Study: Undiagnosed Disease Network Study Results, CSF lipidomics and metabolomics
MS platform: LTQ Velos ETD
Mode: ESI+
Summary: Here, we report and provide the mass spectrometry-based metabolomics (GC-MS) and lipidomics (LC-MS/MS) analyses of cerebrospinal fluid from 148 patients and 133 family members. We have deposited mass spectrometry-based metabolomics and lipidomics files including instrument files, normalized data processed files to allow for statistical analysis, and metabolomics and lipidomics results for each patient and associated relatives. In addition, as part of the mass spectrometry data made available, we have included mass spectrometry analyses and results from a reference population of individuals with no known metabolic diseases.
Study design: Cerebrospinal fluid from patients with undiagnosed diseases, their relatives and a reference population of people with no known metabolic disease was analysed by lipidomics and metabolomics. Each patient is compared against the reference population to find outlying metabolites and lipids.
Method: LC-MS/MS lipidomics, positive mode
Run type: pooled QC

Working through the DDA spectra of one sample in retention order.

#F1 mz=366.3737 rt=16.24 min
95.0856, 12.44% <C7H11+>;
97.1013, 19.27% <C7H13+>;
100.0758, 5.99% <C5H10NO+>;
109.1015, 11.88% <C8H13+>;
111.0808, 5.27% <C7H11O+>;
111.1171, 14.54% <C8H15+>;
114.0917, 12.49% <C6H12NO+>;
121.1016, 9.11% <C9H13+>;
123.1173, 8.34% <C9H15+>;
125.0965, 5.82% <C8H13O+>;
125.1329, 5.45% <C9H17+>;
128.1075, 10.14% <C7H14NO+>;
135.1174, 14.27% <C10H15+>;
137.1330, 4.74% <C10H17+>;
139.1123, 6.77% <C9H15O+>;
142.1232, 8.67% <C8H16NO+>;
149.1331, 12.16% <C11H17+>;
153.1280, 5.52% <C10H17O+>;
156.1389, 7.68% <C9H18NO+>;
163.1488, 8.31% <C12H19+>;
170.1547, 6.56% <C10H20NO+>;
177.1645, 6.07% <C13H21+>;
184.1703, 6.55% <C11H22NO+>;
191.1802, 5.02% <C14H23+>;
198.1860, 6.24% <C12H24NO+>;
205.1958, 3.96%;
212.2016, 5.94% <C13H26NO+>;
226.2176, 5.29% <C14H28NO+>;
240.2332, 5.73% <C15H30NO+>;
254.2487, 5.16% <C16H32NO+>;
268.2643, 4.90% <C17H34NO+ (C7H14 lost)>;
282.2805, 4.81% <C18H36NO+ (C6H12 lost)>;
296.2957, 4.23% <C19H38NO+ (C5H10 lost)>;
331.3374, 38.09% <C24H43+ (H2O + NH3 lost)>;
349.3478, 42.75% <C24H45O+ (NH3 lost)>;
366.3743, 100.00% <precursor>
Call: Likely formula C24H47NO ([M+H]+, ion C24H48NO+). Likely class: Fatty Acyls. Confidence 0.98.

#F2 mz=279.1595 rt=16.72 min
149.0238, 100.00% <C8H5O3+>;
279.1570, 8.72% <precursor>
Call: Likely formula C16H22O4 ([M+H]+, ion C16H23O4+). Confidence 0.93.
Candidates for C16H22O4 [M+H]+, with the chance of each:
- Dibutyl phthalate, CCCCOC(=O)c1ccccc1C(=O)OCCCC: 0.22
- Diisobutyl phthalate, CC(C)COC(=O)c1ccccc1C(=O)OCC(C)C: 0.06
- Octyl hydrogen phthalate, CCCCCCCCOC(=O)c1ccccc1C(=O)O: 0.06
- none of these: 0.66

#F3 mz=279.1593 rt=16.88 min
149.0237, 100.00% <C8H5O3+>;
279.1566, 6.85% <precursor>
Call: Likely formula C16H22O4 ([M+H]+, ion C16H23O4+). Confidence 0.93.
Candidates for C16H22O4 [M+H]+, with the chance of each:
- Dibutyl phthalate, CCCCOC(=O)c1ccccc1C(=O)OCCCC: 0.35
- Octyl hydrogen phthalate, CCCCCCCCOC(=O)c1ccccc1C(=O)O: 0.07
- Diisobutyl phthalate, CC(C)COC(=O)c1ccccc1C(=O)OCC(C)C: 0.07
- none of these: 0.51

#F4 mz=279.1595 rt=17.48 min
149.0237, 100.00% <C8H5O3+>;
279.1576, 8.19% <precursor>
Call: Likely formula C16H22O4 ([M+H]+, ion C16H23O4+). Confidence 0.95.
Candidates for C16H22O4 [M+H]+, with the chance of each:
- Dibutyl phthalate, CCCCOC(=O)c1ccccc1C(=O)OCCCC: 0.35
- Diisobutyl phthalate, CC(C)COC(=O)c1ccccc1C(=O)OCC(C)C: 0.07
- Octyl hydrogen phthalate, CCCCCCCCOC(=O)c1ccccc1C(=O)O: 0.06
- none of these: 0.52

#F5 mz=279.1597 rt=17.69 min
149.0238, 100.00% <C8H5O3+>;
279.1569, 7.73% <precursor>
Call: Likely formula C16H22O4 ([M+H]+, ion C16H23O4+). Confidence 0.94.
Candidates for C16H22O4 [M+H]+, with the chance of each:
- Dibutyl phthalate, CCCCOC(=O)c1ccccc1C(=O)OCCCC: 0.35
- Diisobutyl phthalate, CC(C)COC(=O)c1ccccc1C(=O)OCC(C)C: 0.06
- Octyl hydrogen phthalate, CCCCCCCCOC(=O)c1ccccc1C(=O)O: 0.06
- none of these: 0.53

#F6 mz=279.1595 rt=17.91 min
149.0238, 100.00% <C8H5O3+>;
279.1585, 7.96% <precursor>
Call: Likely formula C16H22O4 ([M+H]+, ion C16H23O4+). Likely class: Benzene and substituted derivatives. Confidence 0.96.
Candidates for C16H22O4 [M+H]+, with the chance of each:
- Dibutyl phthalate, CCCCOC(=O)c1ccccc1C(=O)OCCCC: 0.35
- Diisobutyl phthalate, CC(C)COC(=O)c1ccccc1C(=O)OCC(C)C: 0.06
- Octyl hydrogen phthalate, CCCCCCCCOC(=O)c1ccccc1C(=O)O: 0.06
- none of these: 0.53

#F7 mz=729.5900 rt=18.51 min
184.0745, 100.00% <C5H15NO4P+>;
237.1022, 9.71%;
681.2034, 82.91%;
711.6252, 13.50%
Call: sphingomyelin; SM 36:2;O2; C41H81N2O6P; [M+H]+.

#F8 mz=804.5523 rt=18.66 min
146.9823, 38.35% <C2H5NaO4P+>;
313.2746, 7.37% <C19H37O3+>;
489.2399, 4.43% <C25H39NaO6P+>;
599.5055, 15.38% <C39H67O4+>;
621.4866, 100.00%;
745.4799, 17.77% <C41H71NaO8P+ (C3H9N lost)>;
804.5545, 4.54% <precursor>
Call: Likely formula C44H80NO8P ([M+Na]+, ion C44H80NNaO8P+). Confidence 0.95.

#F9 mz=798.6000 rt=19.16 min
162.9562, 3.22%;
184.0737, 100.00% <C5H15NO4P+>;
185.0775, 20.21%;
186.0782, 8.17%;
681.4970, 5.54%;
739.4576, 5.36%
Call: Ion formula C45H85NO8P+; adduct and structure open. Confidence 0.99.

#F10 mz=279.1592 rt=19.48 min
149.0238, 100.00% <C8H5O3+>;
279.1570, 5.83% <precursor>
Call: Likely formula C16H22O4 ([M+H]+, ion C16H23O4+). Confidence 0.95.
Candidates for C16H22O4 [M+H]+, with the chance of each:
- Dibutyl phthalate, CCCCOC(=O)c1ccccc1C(=O)OCCCC: 0.35
- Octyl hydrogen phthalate, CCCCCCCCOC(=O)c1ccccc1C(=O)O: 0.06
- Diisobutyl phthalate, CC(C)COC(=O)c1ccccc1C(=O)OCC(C)C: 0.06
- none of these: 0.53

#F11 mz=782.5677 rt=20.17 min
146.9822, 100.00% <C2H5NaO4P+>;
184.0739, 4.35%;
441.2389, 3.15%;
467.2545, 5.27% <C23H41NaO6P+>;
577.5209, 55.08% <C37H69O4+>;
599.5029, 84.67% <C37H68NaO4+>;
723.4958, 28.66% <C39H73NaO8P+ (C3H9N lost)>;
782.5702, 10.80% <precursor>
Call: Lipid PC 34:1 (C42H82NO8P, [M+Na]+); chains and positions are not fixed. Confidence 0.97.

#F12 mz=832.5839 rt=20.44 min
146.9823, 47.00% <C2H5NaO4P+>;
341.3060, 8.71% <C21H41O3+>;
489.2397, 4.60% <C25H39NaO6P+>;
627.5374, 15.41% <C41H71O4+>;
628.5409, 4.00%;
649.5183, 100.00%;
650.5226, 27.56%;
773.5120, 16.20% <C43H75NaO8P+ (C3H9N lost)>;
774.5159, 4.96%;
832.5864, 4.22% <precursor>
Call: Ion formula C46H84NNaO8P+; adduct and structure open. Confidence 0.91.

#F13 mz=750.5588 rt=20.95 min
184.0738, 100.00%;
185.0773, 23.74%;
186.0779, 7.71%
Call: Unknown.

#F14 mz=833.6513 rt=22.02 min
146.9825, 10.21% <C2H5NaO4P+>;
650.5870, 100.00%;
651.5917, 14.40%;
774.5802, 31.88% <C44H82NNaO6P+ (C3H9N lost)>;
775.5837, 5.20%
Call: Likely formula C47H91N2O6P ([M+Na]+, ion C47H91N2NaO6P+). Confidence 1.00.

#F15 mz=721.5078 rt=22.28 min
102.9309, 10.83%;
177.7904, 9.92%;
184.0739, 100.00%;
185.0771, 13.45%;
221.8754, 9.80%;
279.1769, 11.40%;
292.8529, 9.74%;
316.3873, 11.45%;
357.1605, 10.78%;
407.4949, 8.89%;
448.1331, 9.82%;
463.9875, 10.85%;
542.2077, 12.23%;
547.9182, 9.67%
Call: Unknown.

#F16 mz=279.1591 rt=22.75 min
149.0238, 100.00% <C8H5O3+>;
279.1571, 4.43% <precursor>
Call: Likely formula C16H22O4 ([M+H]+, ion C16H23O4+). Confidence 0.96.
Candidates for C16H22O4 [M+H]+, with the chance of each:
- Dibutyl phthalate, CCCCOC(=O)c1ccccc1C(=O)OCCCC: 0.21
- Octyl hydrogen phthalate, CCCCCCCCOC(=O)c1ccccc1C(=O)O: 0.06
- Diisobutyl phthalate, CC(C)COC(=O)c1ccccc1C(=O)OCC(C)C: 0.06
- none of these: 0.67

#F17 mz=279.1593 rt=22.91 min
149.0238, 100.00% <C8H5O3+>;
279.1562, 5.40%
Call: Likely formula C16H22O4 ([M+H]+, ion C16H23O4+). Likely class: Benzene and substituted derivatives. Confidence 0.95.
Candidates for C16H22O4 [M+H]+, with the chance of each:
- Dibutyl phthalate, CCCCOC(=O)c1ccccc1C(=O)OCCCC: 0.35
- Diisobutyl phthalate, CC(C)COC(=O)c1ccccc1C(=O)OCC(C)C: 0.06
- Octyl hydrogen phthalate, CCCCCCCCOC(=O)c1ccccc1C(=O)O: 0.06
- none of these: 0.53

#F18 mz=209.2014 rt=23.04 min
100.1122, 12.72% <C6H14N+>;
124.1124, 0.72% <C8H14N+ (C5H11N lost)>;
139.1235, 4.35% <C8H15N2+ (C5H10 lost)>;
152.1439, 1.01% <C10H18N+ (C3H7N lost)>;
153.1391, 1.86% <C9H17N2+ (C4H8 lost)>;
166.1595, 0.63% <C11H20N+ (C2H5N lost)>;
182.1909, 7.40% <C12H24N+ (HCN lost)>;
209.2019, 100.00% <precursor>
Call: Likely formula C13H24N2 ([M+H]+, ion C13H25N2+). Confidence 0.82.
